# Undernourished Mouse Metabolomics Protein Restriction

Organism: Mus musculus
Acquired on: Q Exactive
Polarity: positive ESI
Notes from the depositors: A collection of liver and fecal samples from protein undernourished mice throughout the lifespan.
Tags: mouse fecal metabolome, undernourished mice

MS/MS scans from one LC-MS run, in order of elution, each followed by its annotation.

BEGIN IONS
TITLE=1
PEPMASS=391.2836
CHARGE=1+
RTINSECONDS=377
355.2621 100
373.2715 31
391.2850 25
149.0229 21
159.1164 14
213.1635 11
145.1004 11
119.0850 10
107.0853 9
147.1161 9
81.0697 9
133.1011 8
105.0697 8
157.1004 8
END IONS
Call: Ion formula C24H39O4+; adduct and structure open. Confidence 1.00.
Fragment ions: 81.0697 C6H9+; 105.0697 C8H9+; 107.0853 C8H11+; 119.0850 C9H11+; 133.1011 C10H13+; 145.1004 C11H13+; 147.1161 C11H15+; 149.0229 C8H5O3+; 157.1004 C12H13+; 159.1164 C12H15+; 213.1635 C16H21+; 355.2621 C24H35O2+ loss of 2 H2O; 391.2850 C24H39O4+ (precursor)
Chance of each structure: cholic acid, CC(CCC(=O)O)C1CCC2C3C(O)CC4CC(O)CCC4(C)C3CC(O)C12C as [M+H-H2O]+ 0.07; 3beta,12alpha-Dihydroxychol-5-en-24-oic Acid, CC(CCC(=O)O)C1CCC2C3CC=C4CC(O)CCC4(C)C3CC(O)C12C as [M+H]+ 0.06; 3beta-Hydroxy-11-oxo-5beta-cholan-24-oic Acid, CC(CCC(=O)O)C1CCC2C3CCC4CC(O)CCC4(C)C3C(=O)CC12C as [M+H]+ 0.04; CC1CCC(=O)OC12CCC1C3C(O)CC4CC(O)CCC4(C)C3CCC12C as [M+H]+ 0.04; 1,3,12-Trihydroxycholan-24-oic acid, CC(CCC(=O)O)C1CCC2C3CCC4CC(O)CC(O)C4(C)C3CC(O)C12C as [M+H-H2O]+ 0.04; not listed 0.75

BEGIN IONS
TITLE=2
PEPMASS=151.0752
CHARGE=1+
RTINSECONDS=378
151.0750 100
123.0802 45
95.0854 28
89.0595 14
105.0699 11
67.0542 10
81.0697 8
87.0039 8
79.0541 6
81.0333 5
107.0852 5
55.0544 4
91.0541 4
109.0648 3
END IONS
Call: Ion formula C9H11O2+; adduct and structure open. Confidence 1.00.
Fragment ions: 55.0544 C4H7+ loss of C5H4O2; 67.0542 C5H7+ loss of C4H4O2; 79.0541 C6H7+ loss of C3H4O2; 81.0333 C5H5O+ loss of C4H6O; 81.0697 C6H9+ loss of C3H2O2; 91.0541 C7H7+ loss of C2H4O2; 95.0854 C7H11+ loss of C2O2; 105.0699 C8H9+ loss of CH2O2; 107.0852 C8H11+ loss of CO2; 109.0648 C7H9O+ loss of C2H2O; 123.0802 C8H11O+ loss of CO; 151.0750 C9H11O2+ (precursor)

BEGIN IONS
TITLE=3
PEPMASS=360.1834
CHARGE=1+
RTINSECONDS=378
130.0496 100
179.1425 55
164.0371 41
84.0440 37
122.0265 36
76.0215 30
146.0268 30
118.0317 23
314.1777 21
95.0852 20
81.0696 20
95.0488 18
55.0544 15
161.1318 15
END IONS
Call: Ion C17H30NO5S+, likely [M+H]+ of C17H29NO5S; structure open. Likely class: Carboxylic acids and derivatives. Confidence 0.81.
Fragment ions: 55.0544 C4H7+; 76.0215 C2H6NS+; 81.0696 C6H9+; 84.0440 C4H6NO+; 95.0488 C6H7O+; 95.0852 C7H11+; 118.0317 C4H8NOS+; 122.0265 C3H8NO2S+; 130.0496 C5H8NO3+; 146.0268 C5H8NO2S+; 161.1318 C12H17+; 164.0371 C5H10NO3S+; 179.1425 C12H19O+; 314.1777 C16H28NO3S+ loss of CH2O2
Chance of each structure for C17H29NO5S [M+H]+: CCCCCCCC=CC(CC(=O)O)SCC(NC(C)=O)C(=O)O (in silico) 0.10; CCCCCCCCC1OC(=O)CC1SCC(NC(C)=O)C(=O)O (in silico) 0.03; not listed 0.87

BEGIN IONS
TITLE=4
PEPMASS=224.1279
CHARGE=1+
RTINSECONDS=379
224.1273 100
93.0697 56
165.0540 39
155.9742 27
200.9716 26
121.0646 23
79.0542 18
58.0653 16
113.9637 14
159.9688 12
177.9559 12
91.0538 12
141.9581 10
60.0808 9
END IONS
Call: Ion formula C12H18NO3+; adduct and structure open. Confidence 1.00.
Fragment ions: 58.0653 C3H8N+; 60.0808 C3H10N+; 79.0542 C6H7+; 91.0538 C7H7+; 93.0697 C7H9+; 121.0646 C8H9O+; 165.0540 C9H9O3+ loss of C3H9N; 224.1273 C12H18NO3+ (precursor)

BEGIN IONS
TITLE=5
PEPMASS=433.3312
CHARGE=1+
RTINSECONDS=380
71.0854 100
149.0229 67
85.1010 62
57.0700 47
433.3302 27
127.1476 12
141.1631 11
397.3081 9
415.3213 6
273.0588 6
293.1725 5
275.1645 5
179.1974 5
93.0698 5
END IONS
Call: Ion formula C27H45O4+; adduct and structure open. Confidence 1.00.
Fragment ions: 57.0700 C4H9+; 71.0854 C5H11+; 85.1010 C6H13+; 93.0698 C7H9+; 127.1476 C9H19+; 141.1631 C10H21+; 149.0229 C8H5O3+; 275.1645 C17H23O3+; 397.3081 C27H41O2+ loss of 2 H2O; 433.3302 C27H45O4+ (precursor)

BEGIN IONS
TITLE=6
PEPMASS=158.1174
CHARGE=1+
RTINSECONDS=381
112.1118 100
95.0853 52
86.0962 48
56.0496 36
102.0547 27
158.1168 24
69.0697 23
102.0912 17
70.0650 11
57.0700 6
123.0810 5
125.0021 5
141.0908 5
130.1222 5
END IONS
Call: Ion formula C8H16NO2+; adduct and structure open. Confidence 1.00.
Fragment ions: 56.0496 C3H6N+; 57.0700 C4H9+; 69.0697 C5H9+ loss of C3H7NO2; 70.0650 C4H8N+ loss of C4H8O2; 86.0962 C5H12N+ loss of C3H4O2; 95.0853 C7H11+ loss of CH5NO2; 102.0547 C4H8NO2+ loss of C4H8; 102.0912 C5H12NO+ loss of C3H4O; 112.1118 C7H14N+ loss of CH2O2; 123.0810 C8H11O+ loss of H2O + NH3; 130.1222 C7H16NO+ loss of CO; 141.0908 C8H13O2+ loss of NH3; 158.1168 C8H16NO2+ (precursor)
Chance of each structure for C8H15NO2 [M+H]+: 2-aminooct-4-enoic acid, CCCC=CCC(N)C(=O)O 0.13; 2-amino-6-methylhept-5-enoic acid, CC(C)=CCCC(N)C(=O)O 0.03; not listed 0.84

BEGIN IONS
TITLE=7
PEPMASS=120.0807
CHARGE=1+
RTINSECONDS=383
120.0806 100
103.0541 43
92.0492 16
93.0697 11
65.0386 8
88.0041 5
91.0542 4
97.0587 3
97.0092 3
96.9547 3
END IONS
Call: Ion formula C8H10N+; adduct and structure open. Likely class: Organonitrogen compounds. Confidence 1.00.
Fragment ions: 65.0386 C5H5+ loss of C3H5N; 91.0542 C7H7+ loss of CH3N; 92.0492 C6H6N+ loss of C2H4; 93.0697 C7H9+ loss of HCN; 103.0541 C8H7+ loss of NH3; 120.0806 C8H10N+ (precursor)

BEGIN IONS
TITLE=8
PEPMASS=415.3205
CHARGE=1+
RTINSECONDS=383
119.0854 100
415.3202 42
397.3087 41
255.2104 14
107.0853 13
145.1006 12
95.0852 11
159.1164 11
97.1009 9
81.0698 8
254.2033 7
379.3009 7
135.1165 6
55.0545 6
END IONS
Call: Ion formula C27H43O3+; adduct and structure open. Confidence 1.00.
Fragment ions: 55.0545 C4H7+; 81.0698 C6H9+; 95.0852 C7H11+; 97.1009 C7H13+; 107.0853 C8H11+; 119.0854 C9H11+; 135.1165 C10H15+; 145.1006 C11H13+; 159.1164 C12H15+; 255.2104 C19H27+; 397.3087 C27H41O2+ loss of H2O; 415.3202 C27H43O3+ (precursor)

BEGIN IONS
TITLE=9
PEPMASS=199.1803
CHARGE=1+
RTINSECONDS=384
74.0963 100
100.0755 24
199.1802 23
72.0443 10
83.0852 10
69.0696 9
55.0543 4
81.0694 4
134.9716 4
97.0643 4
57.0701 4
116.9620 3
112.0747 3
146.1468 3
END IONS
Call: Ion C11H23N2O+, likely [M+H]+ of C11H22N2O; structure open. Confidence 0.95.
Fragment ions: 55.0543 C4H7+; 69.0696 C5H9+; 72.0443 C3H6NO+; 74.0963 C4H12N+; 81.0694 C6H9+; 83.0852 C6H11+; 100.0755 C5H10NO+ loss of C6H13N; 199.1802 C11H23N2O+ (precursor)
Chance of each structure for C11H22N2O [M+H]+: 3-cyclohexyl-1,1-diethylurea, CCN(CC)C(=O)NC1CCCCC1 0.20; not listed 0.80

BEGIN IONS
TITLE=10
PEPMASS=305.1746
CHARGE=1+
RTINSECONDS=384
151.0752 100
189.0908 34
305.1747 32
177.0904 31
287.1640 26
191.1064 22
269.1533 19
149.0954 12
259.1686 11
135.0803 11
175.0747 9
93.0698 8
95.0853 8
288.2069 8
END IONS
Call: Ion formula C18H25O4+; adduct and structure open. Likely class: Benzopyrans. Confidence 1.00.
Fragment ions: 93.0698 C7H9+; 95.0853 C7H11+; 135.0803 C9H11O+; 149.0954 C10H13O+; 151.0752 C9H11O2+; 175.0747 C11H11O2+; 177.0904 C11H13O2+; 189.0908 C12H13O2+; 191.1064 C12H15O2+; 259.1686 C17H23O2+ loss of CH2O2; 269.1533 C18H21O2+ loss of 2 H2O; 287.1640 C18H23O3+ loss of H2O; 305.1747 C18H25O4+ (precursor)

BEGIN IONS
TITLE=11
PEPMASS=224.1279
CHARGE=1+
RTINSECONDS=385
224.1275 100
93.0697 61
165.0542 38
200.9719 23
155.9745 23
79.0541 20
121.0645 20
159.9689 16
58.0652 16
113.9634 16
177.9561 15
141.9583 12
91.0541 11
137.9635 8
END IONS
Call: Ion formula C12H18NO3+; adduct and structure open. Confidence 1.00.
Fragment ions: 58.0652 C3H8N+; 79.0541 C6H7+; 91.0541 C7H7+; 93.0697 C7H9+; 121.0645 C8H9O+; 165.0542 C9H9O3+ loss of C3H9N; 224.1275 C12H18NO3+ (precursor)

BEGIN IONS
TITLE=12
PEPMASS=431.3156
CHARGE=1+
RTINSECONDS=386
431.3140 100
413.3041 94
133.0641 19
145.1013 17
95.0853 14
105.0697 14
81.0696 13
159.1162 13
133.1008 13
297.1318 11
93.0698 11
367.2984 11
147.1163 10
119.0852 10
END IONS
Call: Ion formula C27H43O4+; adduct and structure open. Likely class: Steroids and steroid derivatives. Confidence 1.00.
Fragment ions: 81.0696 C6H9+; 93.0698 C7H9+; 95.0853 C7H11+; 105.0697 C8H9+; 119.0852 C9H11+; 133.0641 C9H9O+; 133.1008 C10H13+; 145.1013 C11H13+; 147.1163 C11H15+; 159.1162 C12H15+; 367.2984 C26H39O+ loss of CH2O2 + H2O; 413.3041 C27H41O3+ loss of H2O; 431.3140 C27H43O4+ (precursor)
